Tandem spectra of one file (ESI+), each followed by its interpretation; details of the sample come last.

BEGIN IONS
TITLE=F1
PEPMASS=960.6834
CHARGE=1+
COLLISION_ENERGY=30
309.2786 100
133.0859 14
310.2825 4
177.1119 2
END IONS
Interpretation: Unknown. Elutes at 5.8 min.

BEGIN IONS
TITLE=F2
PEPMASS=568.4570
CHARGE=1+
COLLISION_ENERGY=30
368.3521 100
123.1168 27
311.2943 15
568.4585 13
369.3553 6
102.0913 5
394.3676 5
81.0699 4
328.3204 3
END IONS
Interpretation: Composition C33H62NO6+; not identified further. Class: Fatty Acyls. Elutes at 5.9 min.
Peak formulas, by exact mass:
  81.0699 = C6H9+
  102.0913 = C5H12NO+
  123.1168 = C9H15+
  311.2943 = C20H39O2+
  368.3521 = C23H46NO2+
  394.3676 = C25H48NO2+
  568.4585 = precursor

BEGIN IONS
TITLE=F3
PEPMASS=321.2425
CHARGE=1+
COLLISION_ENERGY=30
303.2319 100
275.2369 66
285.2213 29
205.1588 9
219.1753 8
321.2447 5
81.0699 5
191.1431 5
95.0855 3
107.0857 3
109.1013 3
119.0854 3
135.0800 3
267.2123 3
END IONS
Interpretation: Likely formula C20H32O3 ([M+H]+, ion C20H33O3+). Elutes at 5.9 min.
Peak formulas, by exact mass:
  81.0699 = C6H9+
  191.1431 = C13H19O+
  205.1588 = C14H21O+
  219.1753 = C15H23O+
  275.2369 = C19H31O+ (loss of CH2O2)
  285.2213 = C20H29O+ (loss of 2 H2O)
  303.2319 = C20H31O2+ (loss of H2O)
  321.2447 = precursor

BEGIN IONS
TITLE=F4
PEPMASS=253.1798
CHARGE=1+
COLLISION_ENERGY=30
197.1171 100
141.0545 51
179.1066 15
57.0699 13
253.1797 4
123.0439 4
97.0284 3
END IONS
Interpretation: Likely formula C15H24O3 ([M+H]+, ion C15H25O3+). Elutes at 5.6 min.
Chance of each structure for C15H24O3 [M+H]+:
  0.09 5,7-ditert-butyl-8-oxabicyclo[3.2.1]octane-3,6-dione, CC(C)(C)C1C(=O)C2(C(C)(C)C)CC(=O)CC1O2
  0.04 CC(C)(C)CC(=O)C=CC=CC(=O)OC(C)(C)C (in silico)
  0.87 not listed
Peak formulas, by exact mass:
  57.0699 = C4H9+
  141.0545 = C7H9O3+
  179.1066 = C11H15O2+ (loss of C4H10O)
  197.1171 = C11H17O3+ (loss of C4H8)
  253.1797 = precursor

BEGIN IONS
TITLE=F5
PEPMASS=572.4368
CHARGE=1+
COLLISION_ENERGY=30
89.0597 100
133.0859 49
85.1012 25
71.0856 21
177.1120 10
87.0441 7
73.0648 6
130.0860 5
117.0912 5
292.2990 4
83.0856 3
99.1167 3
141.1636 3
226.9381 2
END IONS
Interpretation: Composition C28H62NO10+; not identified further. Elutes at 5.9 min.
Peak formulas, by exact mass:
  71.0856 = C5H11+
  73.0648 = C4H9O+
  85.1012 = C6H13+
  87.0441 = C4H7O2+
  89.0597 = C4H9O2+
  117.0912 = C6H13O2+
  133.0859 = C6H13O3+
  177.1120 = C8H17O4+
  292.2990 = C20H38N+

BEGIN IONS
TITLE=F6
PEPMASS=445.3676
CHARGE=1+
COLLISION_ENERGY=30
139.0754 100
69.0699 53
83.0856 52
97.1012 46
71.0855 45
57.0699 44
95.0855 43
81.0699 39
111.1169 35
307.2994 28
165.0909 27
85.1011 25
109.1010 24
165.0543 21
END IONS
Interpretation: Composition C29H49O3+; not identified further. Elutes at 5.9 min.
Chance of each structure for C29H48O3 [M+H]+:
  0.08 Cc1c(C)c2c(c(C=O)c1O)CCC(C)(CCCC(C)CCCC(C)CCCC(C)C)O2
  0.04 CC(=CCC1=C(C)C(=O)C2(C)OC2(C)C1=O)CCCC(C)CCCC(C)CCCC(C)C
  0.88 not listed
Peak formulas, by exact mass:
  57.0699 = C4H9+
  69.0699 = C5H9+
  71.0855 = C5H11+
  81.0699 = C6H9+
  83.0856 = C6H11+
  85.1011 = C6H13+
  95.0855 = C7H11+
  97.1012 = C7H13+
  109.1010 = C8H13+
  111.1169 = C8H15+
  139.0754 = C8H11O2+
  165.0543 = C9H9O3+
  165.0909 = C10H13O2+
  307.2994 = C21H39O+

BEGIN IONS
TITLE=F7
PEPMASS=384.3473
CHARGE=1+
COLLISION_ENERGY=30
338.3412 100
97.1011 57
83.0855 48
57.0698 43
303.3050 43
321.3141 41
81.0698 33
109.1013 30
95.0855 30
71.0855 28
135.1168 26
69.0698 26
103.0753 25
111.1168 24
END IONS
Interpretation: Likely formula C23H45NO3 ([M+H]+, ion C23H46NO3+). Elutes at 5.6 min.
Chance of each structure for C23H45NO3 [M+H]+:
  0.14 23-amino-23-oxotricosanoic acid, NC(=O)CCCCCCCCCCCCCCCCCCCCCC(=O)O
  0.86 not listed
Peak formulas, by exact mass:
  57.0698 = C4H9+
  69.0698 = C5H9+
  71.0855 = C5H11+
  81.0698 = C6H9+
  83.0855 = C6H11+
  95.0855 = C7H11+
  97.1011 = C7H13+
  103.0753 = C5H11O2+
  109.1013 = C8H13+
  111.1168 = C8H15+
  135.1168 = C10H15+
  303.3050 = C22H39+ (loss of CH7NO3)
  338.3412 = C22H44NO+ (loss of CH2O2)

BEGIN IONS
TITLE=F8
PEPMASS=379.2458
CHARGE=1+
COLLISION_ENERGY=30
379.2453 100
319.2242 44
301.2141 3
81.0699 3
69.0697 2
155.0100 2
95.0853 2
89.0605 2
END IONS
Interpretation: Likely formula C20H36O5 ([M+Na]+, ion C20H36NaO5+). Elutes at 5.6 min.
Chance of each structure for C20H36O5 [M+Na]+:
  0.13 CCCCCCCCCCCCC(O)C1(O)C(O)C=CC1OC(C)=O
  0.10 CCCCCCCCCCCCC(OC(C)=O)C1(O)C(O)C=CC1O
  0.77 not listed
Peak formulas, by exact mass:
  69.0697 = C5H9+
  81.0699 = C6H9+
  95.0853 = C7H11+
  301.2141 = C18H30NaO2+ (loss of C2H6O3)
  319.2242 = C18H32NaO3+ (loss of C2H4O2)
  379.2453 = precursor

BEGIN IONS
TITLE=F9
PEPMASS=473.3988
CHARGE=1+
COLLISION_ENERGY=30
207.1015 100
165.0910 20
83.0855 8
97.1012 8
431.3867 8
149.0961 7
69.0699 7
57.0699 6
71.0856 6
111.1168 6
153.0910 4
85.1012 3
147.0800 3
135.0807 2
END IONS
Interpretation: C31H52O3, seen as [M+H]+. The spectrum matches alpha-TOCHOPHERYL ACETATE, Cc1c(C)c(OC(C)=O)c(C)c2c1OC(C)(CCCC(C)CCCC(C)CCCC(C)C)CC2 (MSI level 2). Branching and double-bond position are not determined by this spectrum. Elutes at 5.9 min.
Peak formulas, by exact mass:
  57.0699 = C4H9+
  69.0699 = C5H9+
  71.0856 = C5H11+
  83.0855 = C6H11+
  85.1012 = C6H13+
  97.1012 = C7H13+
  111.1168 = C8H15+
  135.0807 = C9H11O+
  147.0800 = C10H11O+
  149.0961 = C10H13O+
  153.0910 = C9H13O2+
  165.0910 = C10H13O2+
  207.1015 = C12H15O3+

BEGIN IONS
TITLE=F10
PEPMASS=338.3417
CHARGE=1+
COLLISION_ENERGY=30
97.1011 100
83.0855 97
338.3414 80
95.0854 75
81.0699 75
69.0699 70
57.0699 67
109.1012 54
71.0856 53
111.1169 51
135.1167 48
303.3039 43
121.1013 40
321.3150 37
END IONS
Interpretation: Composition C22H44NO+; not identified further. Possibly formed in the source. Elutes at 5.6 min.
Peak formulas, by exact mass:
  57.0699 = C4H9+
  69.0699 = C5H9+
  71.0856 = C5H11+
  81.0699 = C6H9+
  83.0855 = C6H11+
  95.0854 = C7H11+
  97.1011 = C7H13+
  109.1012 = C8H13+
  111.1169 = C8H15+
  121.1013 = C9H13+
  135.1167 = C10H15+
  303.3039 = C22H39+ (loss of H2O + NH3)
  321.3150 = C22H41O+ (loss of NH3)
  338.3414 = precursor

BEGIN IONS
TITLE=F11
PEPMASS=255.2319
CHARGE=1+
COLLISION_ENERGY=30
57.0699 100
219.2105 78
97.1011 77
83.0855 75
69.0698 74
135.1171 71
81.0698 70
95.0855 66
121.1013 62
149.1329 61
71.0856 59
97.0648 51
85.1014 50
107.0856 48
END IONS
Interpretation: Composition C16H31O2+; not identified further. Elutes at 5.7 min.
Peak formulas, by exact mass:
  57.0699 = C4H9+
  69.0698 = C5H9+
  71.0856 = C5H11+
  81.0698 = C6H9+
  83.0855 = C6H11+
  85.1014 = C6H13+
  95.0855 = C7H11+
  97.0648 = C6H9O+
  97.1011 = C7H13+
  107.0856 = C8H11+
  121.1013 = C9H13+
  135.1171 = C10H15+
  219.2105 = C16H27+ (loss of 2 H2O)

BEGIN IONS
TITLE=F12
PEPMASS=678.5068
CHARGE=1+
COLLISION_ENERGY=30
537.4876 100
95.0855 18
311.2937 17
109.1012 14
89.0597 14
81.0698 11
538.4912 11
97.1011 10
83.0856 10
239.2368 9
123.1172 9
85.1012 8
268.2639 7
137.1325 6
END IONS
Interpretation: Level 3: PE 31:0 | C36H72NO8P | [M+H]+. Sum composition; the individual chains are not resolved. Elutes at 5.7 min.
Peak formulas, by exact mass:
  81.0698 = C6H9+
  83.0856 = C6H11+
  85.1012 = C6H13+
  95.0855 = C7H11+
  97.1011 = C7H13+
  109.1012 = C8H13+
  123.1172 = C9H15+
  137.1325 = C10H17+
  239.2368 = C16H31O+
  268.2639 = C17H34NO+
  311.2937 = C20H39O2+
  537.4876 = C34H65O4+

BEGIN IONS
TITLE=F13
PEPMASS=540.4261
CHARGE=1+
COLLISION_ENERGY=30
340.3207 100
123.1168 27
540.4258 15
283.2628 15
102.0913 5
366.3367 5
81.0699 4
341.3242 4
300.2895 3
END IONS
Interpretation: Composition C31H58NO6+; not identified further. Class: Fatty Acyls. Elutes at 5.6 min.
Peak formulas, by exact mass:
  81.0699 = C6H9+
  102.0913 = C5H12NO+
  123.1168 = C9H15+
  283.2628 = C18H35O2+
  340.3207 = C21H42NO2+
  366.3367 = C23H44NO2+
  540.4258 = precursor

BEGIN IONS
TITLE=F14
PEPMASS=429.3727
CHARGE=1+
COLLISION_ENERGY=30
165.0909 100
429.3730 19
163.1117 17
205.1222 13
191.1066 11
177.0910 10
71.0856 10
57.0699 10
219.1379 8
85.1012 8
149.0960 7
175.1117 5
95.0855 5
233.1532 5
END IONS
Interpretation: Not annotated. Elutes at 5.9 min.

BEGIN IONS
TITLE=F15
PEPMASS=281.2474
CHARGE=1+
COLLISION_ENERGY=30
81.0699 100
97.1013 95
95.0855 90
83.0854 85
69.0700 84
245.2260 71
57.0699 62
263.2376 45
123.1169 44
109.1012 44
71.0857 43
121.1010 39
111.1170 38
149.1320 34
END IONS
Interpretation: Composition C18H33O2+; not identified further. Elutes at 5.9 min.
Peak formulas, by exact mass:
  57.0699 = C4H9+
  69.0700 = C5H9+
  71.0857 = C5H11+
  81.0699 = C6H9+
  83.0854 = C6H11+
  95.0855 = C7H11+
  97.1013 = C7H13+
  109.1012 = C8H13+
  111.1170 = C8H15+
  121.1010 = C9H13+
  123.1169 = C9H15+
  149.1320 = C11H17+
  245.2260 = C18H29+ (loss of 2 H2O)
  263.2376 = C18H31O+ (loss of H2O)

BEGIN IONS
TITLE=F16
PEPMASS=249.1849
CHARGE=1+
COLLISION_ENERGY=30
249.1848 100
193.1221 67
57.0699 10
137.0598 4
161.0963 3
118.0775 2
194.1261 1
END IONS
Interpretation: Composition C16H25O2+; not identified further. Elutes at 5.8 min.
Peak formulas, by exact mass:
  57.0699 = C4H9+
  137.0598 = C8H9O2+
  193.1221 = C12H17O2+ (loss of C4H8)
  249.1848 = precursor

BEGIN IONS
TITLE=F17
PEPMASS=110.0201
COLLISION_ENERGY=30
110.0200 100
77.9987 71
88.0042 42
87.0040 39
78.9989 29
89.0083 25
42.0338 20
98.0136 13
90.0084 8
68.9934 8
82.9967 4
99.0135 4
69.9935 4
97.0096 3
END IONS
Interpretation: No confident match or formula. Elutes at 5.7 min.

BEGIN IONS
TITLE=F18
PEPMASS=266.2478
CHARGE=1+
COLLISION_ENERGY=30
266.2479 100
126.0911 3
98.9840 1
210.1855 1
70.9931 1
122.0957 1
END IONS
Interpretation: Composition C17H32NO+; not identified further. Elutes at 5.9 min.
Peak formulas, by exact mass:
  122.0957 = C8H12N+
  126.0911 = C7H12NO+
  210.1855 = C13H24NO+ (loss of C4H8)
  266.2479 = precursor

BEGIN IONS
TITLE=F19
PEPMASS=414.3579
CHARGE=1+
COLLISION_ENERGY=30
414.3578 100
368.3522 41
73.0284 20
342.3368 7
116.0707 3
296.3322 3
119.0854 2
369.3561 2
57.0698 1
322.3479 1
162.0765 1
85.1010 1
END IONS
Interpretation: Composition C24H48NO4+; not identified further. Elutes at 5.8 min.
Peak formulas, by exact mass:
  73.0284 = C3H5O2+
  116.0707 = C5H10NO2+
  119.0854 = C9H11+
  296.3322 = C20H42N+
  342.3368 = C21H44NO2+ (loss of C3H4O2)
  368.3522 = C23H46NO2+ (loss of CH2O2)
  414.3578 = precursor

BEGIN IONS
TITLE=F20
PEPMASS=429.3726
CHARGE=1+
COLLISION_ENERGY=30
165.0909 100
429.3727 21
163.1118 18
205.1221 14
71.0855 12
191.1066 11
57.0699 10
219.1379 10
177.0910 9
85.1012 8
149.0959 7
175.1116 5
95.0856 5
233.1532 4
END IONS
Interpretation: Composition C29H49O2+; not identified further. Elutes at 5.6 min.
Peak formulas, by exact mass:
  57.0699 = C4H9+
  71.0855 = C5H11+
  85.1012 = C6H13+
  95.0856 = C7H11+
  149.0959 = C10H13O+
  163.1118 = C11H15O+
  165.0909 = C10H13O2+
  175.1116 = C12H15O+
  177.0910 = C11H13O2+
  191.1066 = C12H15O2+
  205.1221 = C13H17O2+
  219.1379 = C14H19O2+
  233.1532 = C15H21O2+
  429.3727 = precursor

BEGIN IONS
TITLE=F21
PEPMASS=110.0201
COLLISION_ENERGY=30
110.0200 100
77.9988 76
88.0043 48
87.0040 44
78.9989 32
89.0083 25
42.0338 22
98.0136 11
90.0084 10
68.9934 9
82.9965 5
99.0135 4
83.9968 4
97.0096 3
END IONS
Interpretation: Unknown. Elutes at 5.7 min.

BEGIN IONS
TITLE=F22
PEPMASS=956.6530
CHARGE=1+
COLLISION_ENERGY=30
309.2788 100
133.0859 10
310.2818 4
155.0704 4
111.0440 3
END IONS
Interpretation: Not annotated. Elutes at 5.7 min.

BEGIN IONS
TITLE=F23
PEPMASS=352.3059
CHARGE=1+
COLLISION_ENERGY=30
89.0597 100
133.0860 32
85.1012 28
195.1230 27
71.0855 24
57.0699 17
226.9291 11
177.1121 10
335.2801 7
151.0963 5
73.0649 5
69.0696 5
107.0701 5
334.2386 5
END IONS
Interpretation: Likely formula C18H38O5 ([M+NH4]+, ion C18H42NO5+). Elutes at 5.9 min.
Chance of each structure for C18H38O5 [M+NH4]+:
  0.37 2-[2-[2-(2-decoxyethoxy)ethoxy]ethoxy]ethanol, CCCCCCCCCCOCCOCCOCCOCCO
  0.05 2-[2-[2-[2-(8-methylnonoxy)ethoxy]ethoxy]ethoxy]ethanol, CC(C)CCCCCCCOCCOCCOCCOCCO
  0.58 not listed
Peak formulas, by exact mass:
  57.0699 = C4H9+
  69.0696 = C5H9+
  71.0855 = C5H11+
  73.0649 = C4H9O+
  85.1012 = C6H13+
  107.0701 = C4H11O3+
  151.0963 = C6H15O4+
  195.1230 = C8H19O5+
  335.2801 = C18H39O5+ (loss of NH3)

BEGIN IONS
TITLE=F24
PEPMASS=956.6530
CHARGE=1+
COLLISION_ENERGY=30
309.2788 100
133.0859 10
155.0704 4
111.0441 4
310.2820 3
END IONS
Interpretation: Not annotated. Elutes at 5.6 min.

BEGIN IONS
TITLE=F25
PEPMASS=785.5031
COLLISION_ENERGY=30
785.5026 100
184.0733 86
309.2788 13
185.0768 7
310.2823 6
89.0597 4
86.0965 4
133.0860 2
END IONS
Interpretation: Unassigned. Elutes at 5.8 min.

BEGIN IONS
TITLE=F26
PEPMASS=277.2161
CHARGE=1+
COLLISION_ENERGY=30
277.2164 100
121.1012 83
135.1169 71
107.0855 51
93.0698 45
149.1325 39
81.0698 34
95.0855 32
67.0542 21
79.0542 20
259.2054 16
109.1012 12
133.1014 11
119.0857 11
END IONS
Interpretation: Composition C18H29O2+; not identified further. Elutes at 5.8 min.
Peak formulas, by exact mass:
  67.0542 = C5H7+
  79.0542 = C6H7+
  81.0698 = C6H9+
  93.0698 = C7H9+
  95.0855 = C7H11+
  107.0855 = C8H11+
  109.1012 = C8H13+
  119.0857 = C9H11+
  121.1012 = C9H13+
  133.1014 = C10H13+
  135.1169 = C10H15+
  149.1325 = C11H17+
  259.2054 = C18H27O+ (loss of H2O)
  277.2164 = precursor

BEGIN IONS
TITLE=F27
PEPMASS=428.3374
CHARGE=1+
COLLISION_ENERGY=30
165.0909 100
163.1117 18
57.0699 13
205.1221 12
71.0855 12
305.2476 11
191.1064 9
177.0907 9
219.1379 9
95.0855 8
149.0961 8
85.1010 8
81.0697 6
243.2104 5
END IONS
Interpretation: The ion is best explained as C24H46NO5+. Elutes at 5.7 min.
Peak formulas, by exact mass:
  57.0699 = C4H9+
  71.0855 = C5H11+
  81.0697 = C6H9+
  85.1010 = C6H13+
  95.0855 = C7H11+
  149.0961 = C10H13O+
  163.1117 = C11H15O+
  165.0909 = C10H13O2+
  177.0907 = C11H13O2+
  191.1064 = C12H15O2+
  205.1221 = C13H17O2+
  219.1379 = C14H19O2+

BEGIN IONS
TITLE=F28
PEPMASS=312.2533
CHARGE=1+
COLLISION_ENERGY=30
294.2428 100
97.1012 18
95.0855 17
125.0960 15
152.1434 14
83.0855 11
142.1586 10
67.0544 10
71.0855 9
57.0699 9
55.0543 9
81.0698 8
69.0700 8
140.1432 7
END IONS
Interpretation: Composition C18H34NO3+; not identified further. Elutes at 5.8 min.
Peak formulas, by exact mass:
  55.0543 = C4H7+
  57.0699 = C4H9+
  67.0544 = C5H7+
  69.0700 = C5H9+
  71.0855 = C5H11+
  81.0698 = C6H9+
  83.0855 = C6H11+
  95.0855 = C7H11+
  97.1012 = C7H13+
  125.0960 = C8H13O+
  140.1432 = C9H18N+
  142.1586 = C9H20N+
  152.1434 = C10H18N+
  294.2428 = C18H32NO2+ (loss of H2O)

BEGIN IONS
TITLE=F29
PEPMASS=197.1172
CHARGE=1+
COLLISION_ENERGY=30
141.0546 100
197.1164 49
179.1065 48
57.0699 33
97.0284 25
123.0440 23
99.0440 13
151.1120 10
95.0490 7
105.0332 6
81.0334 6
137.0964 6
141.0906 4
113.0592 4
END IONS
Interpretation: Composition C11H17O3+; not identified further. Elutes at 5.6 min.
Peak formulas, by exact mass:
  57.0699 = C4H9+
  81.0334 = C5H5O+
  95.0490 = C6H7O+
  97.0284 = C5H5O2+
  99.0440 = C5H7O2+ (loss of C6H10O)
  105.0332 = C7H5O+ (loss of C4H12O2)
  113.0592 = C6H9O2+ (loss of C5H8O)
  123.0440 = C7H7O2+ (loss of C4H10O)
  137.0964 = C9H13O+ (loss of C2H4O2)
  141.0546 = C7H9O3+ (loss of C4H8)
  141.0906 = C8H13O2+ (loss of C3H4O)
  151.1120 = C10H15O+ (loss of CH2O2)
  179.1065 = C11H15O2+ (loss of H2O)
  197.1164 = precursor

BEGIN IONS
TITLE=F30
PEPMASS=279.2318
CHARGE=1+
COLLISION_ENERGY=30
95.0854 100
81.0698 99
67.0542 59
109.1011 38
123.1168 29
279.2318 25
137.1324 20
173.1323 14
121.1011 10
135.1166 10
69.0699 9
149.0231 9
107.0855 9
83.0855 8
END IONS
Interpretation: Composition C18H31O2+; not identified further. Elutes at 5.8 min.
Peak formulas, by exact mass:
  67.0542 = C5H7+
  69.0699 = C5H9+
  81.0698 = C6H9+
  83.0855 = C6H11+
  95.0854 = C7H11+
  107.0855 = C8H11+
  109.1011 = C8H13+
  121.1011 = C9H13+
  123.1168 = C9H15+
  135.1166 = C10H15+
  137.1324 = C10H17+
  279.2318 = precursor

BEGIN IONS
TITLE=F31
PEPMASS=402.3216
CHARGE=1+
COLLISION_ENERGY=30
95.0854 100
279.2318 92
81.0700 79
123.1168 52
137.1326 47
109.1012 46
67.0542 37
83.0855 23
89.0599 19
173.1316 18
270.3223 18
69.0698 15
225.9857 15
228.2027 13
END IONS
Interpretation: Composition C22H44NO5+; not identified further. Elutes at 5.7 min.
Peak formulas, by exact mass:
  67.0542 = C5H7+
  69.0698 = C5H9+
  81.0700 = C6H9+
  83.0855 = C6H11+
  95.0854 = C7H11+
  109.1012 = C8H13+
  123.1168 = C9H15+
  137.1326 = C10H17+
  173.1316 = C13H17+

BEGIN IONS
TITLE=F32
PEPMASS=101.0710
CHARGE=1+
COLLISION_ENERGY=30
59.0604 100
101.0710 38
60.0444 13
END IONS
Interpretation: Likely formula C4H8N2O ([M+H]+, ion C4H9N2O+). Elutes at 5.6 min.
Chance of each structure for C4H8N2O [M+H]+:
  0.07 N-(methyliminomethyl)acetamide, CN=CNC(C)=O
  0.06 N-(1-aminoethylidene)acetamide, CC(=O)N=C(C)N
  0.87 not listed
Peak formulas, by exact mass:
  59.0604 = C2H7N2+ (loss of C2H2O)
  60.0444 = C2H6NO+ (loss of C2H3N)
  101.0710 = precursor

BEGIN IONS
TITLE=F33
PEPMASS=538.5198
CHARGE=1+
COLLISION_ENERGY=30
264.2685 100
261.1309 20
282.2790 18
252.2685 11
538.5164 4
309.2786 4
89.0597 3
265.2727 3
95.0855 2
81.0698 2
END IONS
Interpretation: Fragments are those of a ceramide. Mass fits Cer 18:1;O2/16:0, C34H67NO3, as [M+H]+. Double-bond positions are not determined. Elutes at 5.7 min.
Peak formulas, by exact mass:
  252.2685 = C17H34N+
  264.2685 = C18H34N+
  282.2790 = C18H36NO+
  309.2786 = C20H37O2+
  538.5164 = precursor

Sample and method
Organism: Lacticaseibacillus casei
Mass spectrometer: Thermo Orbitrap Exploris 120
Medium: MRS
Time: 2 hours
Material: bacterial cells
Method: positive ion mode, reversed phase
Treatment: hydrogen peroxide oxidative stress
Genotype: wild type
Dose: 1.5 mM
Project: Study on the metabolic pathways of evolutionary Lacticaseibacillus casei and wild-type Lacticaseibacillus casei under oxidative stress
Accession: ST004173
